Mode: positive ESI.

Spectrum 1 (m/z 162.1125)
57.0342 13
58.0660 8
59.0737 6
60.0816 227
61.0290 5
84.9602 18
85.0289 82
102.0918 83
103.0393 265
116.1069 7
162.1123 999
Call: Ion formula C7H16NO3+; adduct and structure open. It comes off at 1.1 min.
Fragment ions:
m/z 57.0342 C3H5O+
m/z 60.0816 C3H10N+
m/z 85.0289 C4H5O2+ (C3H11NO lost)
m/z 102.0918 C5H12NO+ (C2H4O2 lost)
m/z 103.0393 C4H7O3+ (C3H9N lost)
m/z 162.1123 C7H16NO3+ (precursor)

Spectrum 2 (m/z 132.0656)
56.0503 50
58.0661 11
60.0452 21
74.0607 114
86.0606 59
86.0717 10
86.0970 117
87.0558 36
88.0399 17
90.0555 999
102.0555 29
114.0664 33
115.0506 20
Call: C5H10NO3+; most likely C5H9NO3 as [M+H]+. No structure assigned. It comes off at 1.1 min.
Structure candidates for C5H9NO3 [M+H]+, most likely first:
N-acetylalanine, CC(=O)NC(C)C(=O)O 0.25
other 0.75
Fragment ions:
m/z 56.0503 C3H6N+ (C2H4O3 lost)
m/z 74.0607 C3H8NO+ (C2H2O2 lost)
m/z 86.0606 C4H8NO+ (CH2O2 lost)
m/z 90.0555 C3H8NO2+ (C2H2O lost)

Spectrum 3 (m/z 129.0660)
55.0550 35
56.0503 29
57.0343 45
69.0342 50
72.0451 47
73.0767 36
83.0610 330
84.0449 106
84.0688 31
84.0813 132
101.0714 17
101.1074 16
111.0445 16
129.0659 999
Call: Ion formula C5H9N2O2+; adduct and structure open. It comes off at 1.1 min.
Structure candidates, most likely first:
Glutamine, NC(=O)CCC(N)C(=O)O as [M+H-H2O]+ 0.30
2-Amino-4-cyanobutanoic acid, N#CCCC(N)C(=O)O as [M+H]+ 0.17
5-amino-3,4-dihydro-2H-pyrrole-2-carboxylic acid, NC1=NC(C(=O)O)CC1 as [M+H]+ 0.06
other 0.47
Fragment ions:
m/z 55.0550 C4H7+ (CH2N2O2 lost)
m/z 56.0503 C3H6N+ (C2H3NO2 lost)
m/z 57.0343 C3H5O+ (C2H4N2O lost)
m/z 69.0342 C4H5O+ (CH4N2O lost)
m/z 72.0451 C3H6NO+ (C2H3NO lost)
m/z 73.0767 C3H9N2+ (C2O2 lost)
m/z 83.0610 C4H7N2+ (CH2O2 lost)
m/z 84.0449 C4H6NO+ (CH3NO lost)
m/z 101.0714 C4H9N2O+ (CO lost)
m/z 129.0659 C5H9N2O2+ (precursor)

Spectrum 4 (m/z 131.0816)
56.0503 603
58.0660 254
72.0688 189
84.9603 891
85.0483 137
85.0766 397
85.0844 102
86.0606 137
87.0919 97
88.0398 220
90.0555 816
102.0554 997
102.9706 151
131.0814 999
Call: Ion formula C5H11N2O2+; adduct and structure open. It comes off at 1.2 min.
Fragment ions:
m/z 56.0503 C3H6N+ (C2H5NO2 lost)
m/z 58.0660 C3H8N+ (C2H3NO2 lost)
m/z 85.0766 C4H9N2+ (CH2O2 lost)
m/z 86.0606 C4H8NO+ (CH3NO lost)
m/z 87.0919 C4H11N2+ (CO2 lost)
m/z 88.0398 C3H6NO2+ (C2H5N lost)
m/z 90.0555 C3H8NO2+ (C2H3N lost)
m/z 102.0554 C4H8NO2+ (CH3N lost)
m/z 131.0814 C5H11N2O2+ (precursor)

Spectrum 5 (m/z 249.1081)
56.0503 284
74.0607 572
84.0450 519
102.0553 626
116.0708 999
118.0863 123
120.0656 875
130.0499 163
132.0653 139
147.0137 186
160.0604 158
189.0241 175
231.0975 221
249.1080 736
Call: C9H17N2O6+; most likely C9H16N2O6 as [M+H]+. No structure assigned. Likely class: Carboxylic acids and derivatives. It comes off at 1.2 min.
Structure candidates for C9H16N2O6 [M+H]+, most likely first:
gamma-glutamylthreonine, CC(O)C(NC(=O)CCC(N)C(=O)O)C(=O)O 0.30
other 0.70
Fragment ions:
m/z 56.0503 C3H6N+
m/z 74.0607 C3H8NO+
m/z 84.0450 C4H6NO+
m/z 102.0553 C4H8NO2+
m/z 116.0708 C5H10NO2+
m/z 118.0863 C5H12NO2+
m/z 120.0656 C4H10NO3+
m/z 130.0499 C5H8NO3+
m/z 132.0653 C5H10NO3+
m/z 160.0604 C6H10NO4+ (C3H7NO2 lost)
m/z 231.0975 C9H15N2O5+ (H2O lost)
m/z 249.1080 C9H17N2O6+ (precursor)

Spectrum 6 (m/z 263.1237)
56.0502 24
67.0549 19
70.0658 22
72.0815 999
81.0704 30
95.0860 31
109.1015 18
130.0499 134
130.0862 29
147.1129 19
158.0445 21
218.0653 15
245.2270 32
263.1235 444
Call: C10H19N2O6+; most likely C10H18N2O6 as [M+H]+. No structure assigned. It comes off at 1.2 min.
Structure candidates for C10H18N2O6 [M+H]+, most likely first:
CN(C)CCN(CC(=O)O)C(CC(=O)O)C(=O)O (in silico) 0.17
other 0.83
Fragment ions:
m/z 72.0815 C4H10N+
m/z 130.0499 C5H8NO3+
m/z 263.1235 C10H19N2O6+ (precursor)

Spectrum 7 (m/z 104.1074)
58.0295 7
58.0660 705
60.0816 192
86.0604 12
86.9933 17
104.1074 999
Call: Ion formula C5H14NO+; adduct and structure open. It comes off at 1.2 min.
Fragment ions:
m/z 58.0660 C3H8N+ (C2H6O lost)
m/z 60.0816 C3H10N+ (C2H4O lost)
m/z 104.1074 C5H14NO+ (precursor)

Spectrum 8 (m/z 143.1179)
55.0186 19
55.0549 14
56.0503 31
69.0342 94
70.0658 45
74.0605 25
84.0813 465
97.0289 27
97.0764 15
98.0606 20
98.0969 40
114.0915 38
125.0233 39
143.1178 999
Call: Ion formula C7H15N2O+; adduct and structure open. Possibly formed in the source. It comes off at 1.3 min.
Fragment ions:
m/z 55.0186 C3H3O+ (C4H12N2 lost)
m/z 56.0503 C3H6N+ (C4H9NO lost)
m/z 69.0342 C4H5O+ (C3H10N2 lost)
m/z 70.0658 C4H8N+ (C3H7NO lost)
m/z 74.0605 C3H8NO+ (C4H7N lost)
m/z 84.0813 C5H10N+ (C2H5NO lost)
m/z 98.0606 C5H8NO+ (C2H7N lost)
m/z 98.0969 C6H12N+ (CH3NO lost)
m/z 114.0915 C6H12NO+ (CH3N lost)
m/z 143.1178 C7H15N2O+ (precursor)

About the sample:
Organism: Homo sapiens
Study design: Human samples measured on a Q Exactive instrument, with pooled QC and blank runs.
Method: Q Exactive
Dataset: data grenoble-08-06-2020-blabla
